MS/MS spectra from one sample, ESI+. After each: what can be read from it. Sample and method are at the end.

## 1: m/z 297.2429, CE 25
80.9483	15%
81.0707	25% "C6H9+"
93.0706	20% "C7H9+"
95.0860	34% "C7H11+"
109.1019	18% "C8H13+"
120.0286	15%
121.1012	19% "C9H13+"
155.1428	17%
169.1599	14% "C11H21O+"
225.1166	15%
243.2104	18%
261.2217	24% "C18H29O+ loss of 2 H2O"
279.2330	100% "C18H31O2+ loss of H2O"
Result: Composition C18H33O3+; not identified further. Confidence 1.00. Elutes at 3.9 min.

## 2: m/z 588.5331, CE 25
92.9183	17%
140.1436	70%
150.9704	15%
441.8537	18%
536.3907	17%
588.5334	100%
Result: Unknown. Elutes at 3.7 min.

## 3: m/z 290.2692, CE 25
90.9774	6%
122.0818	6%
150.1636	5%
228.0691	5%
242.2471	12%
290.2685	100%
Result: No confident match or formula. Elutes at 4.0 min.

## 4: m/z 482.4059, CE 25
89.0603	89%
99.9532	52%
133.0860	100%
283.1766	76% "C12H27O7+"
396.0916	59%
474.1866	58%
Result: Ion C25H56NO7+, likely [M+NH4]+ of C25H52O7; structure open. Likely class: Organooxygen compounds. Confidence 0.93. Elutes at 4.2 min.
Candidates for C25H52O7 [M+NH4]+, with the chance of each: 30% CCCCCCCCCCCCCOCCOCCOCCOCCOCCOCCO; 4% CCCCCCCCCCCC(C)OCCOCCOCCOCCOCCOCCO (in silico); 3% CC(C)CCCCCCCCCCOCCOCCOCCOCCOCCOCCO; 63% other

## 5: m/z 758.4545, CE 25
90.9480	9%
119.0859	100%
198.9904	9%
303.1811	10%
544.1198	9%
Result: Unknown. Elutes at 4.3 min.

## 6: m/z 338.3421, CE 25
81.0709	14% "C6H9+"
83.0864	48% "C6H11+"
95.0861	21% "C7H11+"
97.1018	39% "C7H13+"
109.1015	21% "C8H13+"
111.0805	14% "C7H11O+"
111.1174	27% "C8H15+"
114.0919	22% "C6H12NO+"
123.1161	16%
165.9116	14%
238.9117	15%
303.3040	41%
321.3161	44% "C22H41O+ loss of NH3"
338.3415	100% "C22H44NO+ precursor"
Result: [M+H]+ of FA 22:1 amide, C22H43NO. Confidence 0.93. Elutes at 4.0 min.

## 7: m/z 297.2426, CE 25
80.9485	23%
81.0705	23% "C6H9+"
85.1020	19% "C6H13+"
93.0705	22% "C7H9+"
95.0861	40% "C7H11+"
109.1018	38% "C8H13+"
121.1016	45% "C9H13+"
123.1169	19% "C9H15+"
135.1176	20% "C10H15+"
161.1323	21% "C12H17+"
261.2224	38% "C18H29O+ loss of 2 H2O"
279.2330	100% "C18H31O2+ loss of H2O"
286.2683	18%
297.2411	25% "C18H33O3+ precursor"
Result: Composition C18H33O3+; not identified further. Confidence 1.00. Elutes at 4.1 min.

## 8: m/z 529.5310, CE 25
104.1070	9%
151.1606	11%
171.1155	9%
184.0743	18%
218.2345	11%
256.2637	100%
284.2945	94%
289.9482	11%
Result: No confident match or formula. Elutes at 4.2 min.

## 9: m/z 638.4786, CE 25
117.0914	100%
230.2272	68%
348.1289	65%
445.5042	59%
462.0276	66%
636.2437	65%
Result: Not annotated. Elutes at 4.0 min.

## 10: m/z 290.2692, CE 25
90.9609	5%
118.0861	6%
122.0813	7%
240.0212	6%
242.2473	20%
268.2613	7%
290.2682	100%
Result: Unassigned. Elutes at 4.6 min.

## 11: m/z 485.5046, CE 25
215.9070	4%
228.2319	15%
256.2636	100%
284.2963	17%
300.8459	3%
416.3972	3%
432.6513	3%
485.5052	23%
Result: No annotation. Elutes at 4.3 min.

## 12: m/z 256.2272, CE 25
81.0704	91% "C6H9+"
83.0862	70% "C6H11+"
97.1016	80% "C7H13+"
109.1014	97% "C8H13+"
121.1013	74% "C9H13+"
125.0961	74% "C8H13O+"
151.8787	60%
203.1800	100% "C15H23+ loss of 2 H2O + NH3"
Result: Composition C15H30NO2+; not identified further. Confidence 0.99. Elutes at 4.4 min.

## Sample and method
Sample origin: Homo sapiens
Acquired on: Thermo Q Exactive Orbitrap
Run details: blank or medium control
Sample: extract: methanol-chloroform lipid extraction; strain: RCC4; genotype: control shRNA (shNC); material: renal cancer cells; medium: DMEM with 10% fetal bovine serum; method: positive ion mode
Title: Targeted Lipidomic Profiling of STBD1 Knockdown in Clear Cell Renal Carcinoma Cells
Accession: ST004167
